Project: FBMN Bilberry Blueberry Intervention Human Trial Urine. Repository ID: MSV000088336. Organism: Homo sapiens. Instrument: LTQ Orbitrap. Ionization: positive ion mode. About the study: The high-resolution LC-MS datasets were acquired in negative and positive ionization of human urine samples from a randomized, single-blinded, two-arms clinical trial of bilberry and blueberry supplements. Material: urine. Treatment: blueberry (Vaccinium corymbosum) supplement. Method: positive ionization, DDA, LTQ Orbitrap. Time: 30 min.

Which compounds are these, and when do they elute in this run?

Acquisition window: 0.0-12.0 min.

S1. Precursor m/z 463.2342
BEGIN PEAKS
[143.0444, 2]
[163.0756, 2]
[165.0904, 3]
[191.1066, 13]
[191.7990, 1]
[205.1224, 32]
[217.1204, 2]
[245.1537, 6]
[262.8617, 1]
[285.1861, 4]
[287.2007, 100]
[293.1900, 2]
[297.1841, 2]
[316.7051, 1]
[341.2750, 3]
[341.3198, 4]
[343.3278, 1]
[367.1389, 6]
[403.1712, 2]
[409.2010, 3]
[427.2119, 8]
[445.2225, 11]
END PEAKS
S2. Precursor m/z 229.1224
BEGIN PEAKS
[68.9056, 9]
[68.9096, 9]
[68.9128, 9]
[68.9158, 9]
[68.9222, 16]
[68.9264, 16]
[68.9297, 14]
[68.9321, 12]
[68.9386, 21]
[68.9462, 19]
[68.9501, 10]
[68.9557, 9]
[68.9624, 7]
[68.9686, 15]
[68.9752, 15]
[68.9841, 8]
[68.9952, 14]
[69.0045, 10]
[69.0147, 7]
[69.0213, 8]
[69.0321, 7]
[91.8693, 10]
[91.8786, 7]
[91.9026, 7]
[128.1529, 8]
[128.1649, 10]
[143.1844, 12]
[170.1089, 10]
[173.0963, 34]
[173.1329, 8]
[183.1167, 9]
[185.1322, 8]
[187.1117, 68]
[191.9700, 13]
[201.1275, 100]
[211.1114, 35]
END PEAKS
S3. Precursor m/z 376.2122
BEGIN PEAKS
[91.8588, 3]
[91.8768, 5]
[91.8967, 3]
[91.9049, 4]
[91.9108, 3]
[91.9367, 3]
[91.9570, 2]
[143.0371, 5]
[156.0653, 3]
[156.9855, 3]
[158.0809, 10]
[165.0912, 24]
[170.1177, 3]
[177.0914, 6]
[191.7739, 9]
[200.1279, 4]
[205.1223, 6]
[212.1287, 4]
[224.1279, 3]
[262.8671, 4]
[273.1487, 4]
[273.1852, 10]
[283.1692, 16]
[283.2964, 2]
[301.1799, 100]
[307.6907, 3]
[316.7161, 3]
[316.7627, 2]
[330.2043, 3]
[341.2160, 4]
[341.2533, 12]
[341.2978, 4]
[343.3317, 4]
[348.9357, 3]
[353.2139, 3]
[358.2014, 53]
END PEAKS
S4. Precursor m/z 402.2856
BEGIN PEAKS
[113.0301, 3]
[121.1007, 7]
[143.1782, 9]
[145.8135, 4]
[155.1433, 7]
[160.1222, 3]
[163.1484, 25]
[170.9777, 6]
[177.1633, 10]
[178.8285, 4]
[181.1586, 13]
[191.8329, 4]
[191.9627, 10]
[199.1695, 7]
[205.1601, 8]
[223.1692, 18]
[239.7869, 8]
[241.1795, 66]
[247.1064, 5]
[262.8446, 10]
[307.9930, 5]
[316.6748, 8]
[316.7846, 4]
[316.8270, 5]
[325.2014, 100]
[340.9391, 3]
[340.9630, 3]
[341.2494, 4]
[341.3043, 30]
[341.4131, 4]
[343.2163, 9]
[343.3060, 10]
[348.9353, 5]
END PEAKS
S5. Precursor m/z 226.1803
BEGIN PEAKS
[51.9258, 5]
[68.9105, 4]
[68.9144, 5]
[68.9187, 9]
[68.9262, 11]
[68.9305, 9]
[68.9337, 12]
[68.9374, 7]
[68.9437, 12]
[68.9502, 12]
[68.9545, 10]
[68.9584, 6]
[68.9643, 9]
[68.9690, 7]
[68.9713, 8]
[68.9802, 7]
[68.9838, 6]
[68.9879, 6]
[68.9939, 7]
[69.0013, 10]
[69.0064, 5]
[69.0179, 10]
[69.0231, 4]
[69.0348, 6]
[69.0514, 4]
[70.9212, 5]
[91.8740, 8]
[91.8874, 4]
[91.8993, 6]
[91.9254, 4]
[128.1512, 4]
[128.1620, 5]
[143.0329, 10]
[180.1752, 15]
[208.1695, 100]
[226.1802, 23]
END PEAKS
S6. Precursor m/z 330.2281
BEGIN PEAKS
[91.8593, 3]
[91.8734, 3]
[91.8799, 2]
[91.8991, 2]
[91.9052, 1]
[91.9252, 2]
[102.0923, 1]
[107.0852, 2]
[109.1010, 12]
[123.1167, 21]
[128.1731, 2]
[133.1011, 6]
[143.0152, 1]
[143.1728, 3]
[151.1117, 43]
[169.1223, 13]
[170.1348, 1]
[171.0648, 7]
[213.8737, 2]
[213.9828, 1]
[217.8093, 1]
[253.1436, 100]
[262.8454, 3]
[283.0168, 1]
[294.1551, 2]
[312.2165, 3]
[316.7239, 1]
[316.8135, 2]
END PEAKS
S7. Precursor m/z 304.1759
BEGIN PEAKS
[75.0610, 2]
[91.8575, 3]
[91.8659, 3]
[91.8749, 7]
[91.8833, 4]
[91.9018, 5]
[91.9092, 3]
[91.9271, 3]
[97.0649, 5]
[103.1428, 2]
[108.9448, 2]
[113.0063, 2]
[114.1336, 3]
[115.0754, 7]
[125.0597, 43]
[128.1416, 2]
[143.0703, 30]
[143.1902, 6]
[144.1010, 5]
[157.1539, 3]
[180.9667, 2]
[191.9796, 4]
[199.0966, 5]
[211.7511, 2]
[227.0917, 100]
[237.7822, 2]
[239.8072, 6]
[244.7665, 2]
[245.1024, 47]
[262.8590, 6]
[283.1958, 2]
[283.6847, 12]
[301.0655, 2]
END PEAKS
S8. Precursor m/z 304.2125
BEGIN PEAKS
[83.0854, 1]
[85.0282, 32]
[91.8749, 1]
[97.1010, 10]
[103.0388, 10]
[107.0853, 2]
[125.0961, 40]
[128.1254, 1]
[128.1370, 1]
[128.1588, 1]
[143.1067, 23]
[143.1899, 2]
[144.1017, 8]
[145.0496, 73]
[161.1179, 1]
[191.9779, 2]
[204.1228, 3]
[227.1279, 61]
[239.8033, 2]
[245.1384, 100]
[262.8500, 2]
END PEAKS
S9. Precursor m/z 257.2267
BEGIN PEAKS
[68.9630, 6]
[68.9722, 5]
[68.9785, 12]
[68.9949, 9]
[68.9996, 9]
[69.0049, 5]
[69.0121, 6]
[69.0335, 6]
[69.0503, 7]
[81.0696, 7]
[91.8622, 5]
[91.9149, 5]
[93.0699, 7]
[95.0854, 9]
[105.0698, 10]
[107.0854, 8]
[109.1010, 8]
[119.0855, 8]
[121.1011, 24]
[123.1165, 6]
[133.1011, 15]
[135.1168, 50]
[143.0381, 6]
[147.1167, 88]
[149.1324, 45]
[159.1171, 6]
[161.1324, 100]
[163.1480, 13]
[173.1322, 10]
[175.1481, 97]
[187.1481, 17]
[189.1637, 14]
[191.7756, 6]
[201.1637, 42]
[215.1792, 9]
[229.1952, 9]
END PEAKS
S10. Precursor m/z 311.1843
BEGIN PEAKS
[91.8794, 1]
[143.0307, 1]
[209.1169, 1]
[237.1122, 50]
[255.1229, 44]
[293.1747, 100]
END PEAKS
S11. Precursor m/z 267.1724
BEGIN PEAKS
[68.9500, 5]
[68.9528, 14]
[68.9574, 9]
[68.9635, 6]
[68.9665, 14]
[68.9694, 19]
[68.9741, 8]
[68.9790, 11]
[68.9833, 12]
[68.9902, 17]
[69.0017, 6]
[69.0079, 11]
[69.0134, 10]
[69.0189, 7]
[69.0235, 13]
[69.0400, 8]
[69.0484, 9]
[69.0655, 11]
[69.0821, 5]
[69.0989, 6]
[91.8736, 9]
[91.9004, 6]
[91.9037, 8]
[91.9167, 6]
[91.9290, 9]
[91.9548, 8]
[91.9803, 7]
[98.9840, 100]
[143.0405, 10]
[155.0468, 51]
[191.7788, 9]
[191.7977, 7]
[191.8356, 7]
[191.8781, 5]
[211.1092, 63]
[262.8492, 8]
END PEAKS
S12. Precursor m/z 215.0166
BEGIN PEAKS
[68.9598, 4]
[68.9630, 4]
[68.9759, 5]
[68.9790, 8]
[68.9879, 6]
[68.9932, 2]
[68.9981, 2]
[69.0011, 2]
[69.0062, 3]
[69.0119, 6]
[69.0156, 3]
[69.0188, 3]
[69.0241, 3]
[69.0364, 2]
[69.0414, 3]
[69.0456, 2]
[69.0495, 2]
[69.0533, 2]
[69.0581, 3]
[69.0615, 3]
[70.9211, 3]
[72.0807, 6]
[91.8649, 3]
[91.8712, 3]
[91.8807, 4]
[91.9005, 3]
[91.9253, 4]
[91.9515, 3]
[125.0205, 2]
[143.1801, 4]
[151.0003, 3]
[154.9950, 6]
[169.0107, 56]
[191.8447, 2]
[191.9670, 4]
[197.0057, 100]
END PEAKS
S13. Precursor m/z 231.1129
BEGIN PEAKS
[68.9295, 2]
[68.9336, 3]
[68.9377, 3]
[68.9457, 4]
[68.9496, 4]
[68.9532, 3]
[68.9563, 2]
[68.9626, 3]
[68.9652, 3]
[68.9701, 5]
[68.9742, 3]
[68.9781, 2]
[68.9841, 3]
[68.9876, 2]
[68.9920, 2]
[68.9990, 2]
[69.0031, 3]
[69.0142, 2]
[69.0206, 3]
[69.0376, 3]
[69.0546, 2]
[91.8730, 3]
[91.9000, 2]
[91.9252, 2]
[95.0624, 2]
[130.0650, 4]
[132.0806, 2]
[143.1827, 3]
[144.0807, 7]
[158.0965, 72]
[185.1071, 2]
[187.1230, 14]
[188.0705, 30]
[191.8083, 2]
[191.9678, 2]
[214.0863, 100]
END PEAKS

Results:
S1 (463.2342): Composition C25H35O8+; not identified further. Eluted at 9.49 min.
S2 (229.1224): Composition C15H17O2+; not identified further. Eluted at 7.40 min.
S3 (376.2122): Likely formula C21H29NO5 ([M+H]+, ion C21H30NO5+). Eluted at 8.52 min.
S4 (402.2856): Composition C21H40NO6+; not identified further. Likely class: Fatty Acyls. Eluted at 7.96 min.
S5 (226.1803): Composition C13H24NO2+; not identified further. Eluted at 8.37 min.
S6 (330.2281): Composition C17H32NO5+; not identified further. Likely class: Fatty Acyls. Eluted at 5.47 min.
S7 (304.1759): Composition C14H26NO6+; not identified further. Eluted at 3.87 min.
S8 (304.2125): Composition C15H30NO5+; not identified further. Eluted at 5.81 min.
S9 (257.2267): Composition C19H29+; not identified further. Eluted at 8.51 min.
Possible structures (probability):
Androstane-3,17-diol, CC12CCC3C(CCC4CC(O)CCC43C)C1CCC2O as [M+H-2H2O]+ 0.16
CC12CCCC1C1CC=C3CC(O)CCC3(C)C1CC2 as [M+H-H2O]+ 0.09
CC12CCCC=C1CCC1C2CCC2(C)C(O)CCC12 as [M+H-H2O]+ 0.09
not listed 0.66
S10 (311.1843): Likely formula C17H26O5 ([M+H]+, ion C17H27O5+). Eluted at 9.70 min.
S11 (267.1724): Composition C12H28O4P+; not identified further. Likely class: Organic phosphoric acids and derivatives. Eluted at 10.52 min.
Possible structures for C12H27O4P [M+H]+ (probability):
Tributyl phosphate, CCCCOP(=O)(OCCCC)OCCCC 0.32
Triisobutyl phosphate, CC(C)COP(=O)(OCC(C)C)OCC(C)C 0.07
not listed 0.61
S12 (215.0166): Likely formula C6H8O7 ([M+Na]+, ion C6H8NaO7+). Eluted at 1.06 min.
Possible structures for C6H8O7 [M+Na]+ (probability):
Citric acid, O=C(O)CC(O)(CC(=O)O)C(=O)O 0.10
not listed 0.90
S13 (231.1129): Neutral formula C13H14N2O2 ([M+H]+); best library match Tetrahydroharman-3-carboxylic acid, SMILES CC1NC(C(=O)O)Cc2c1[nH]c1ccccc21. Class: Alkaloids and derivatives > Harmala alkaloids. Eluted at 4.80 min.
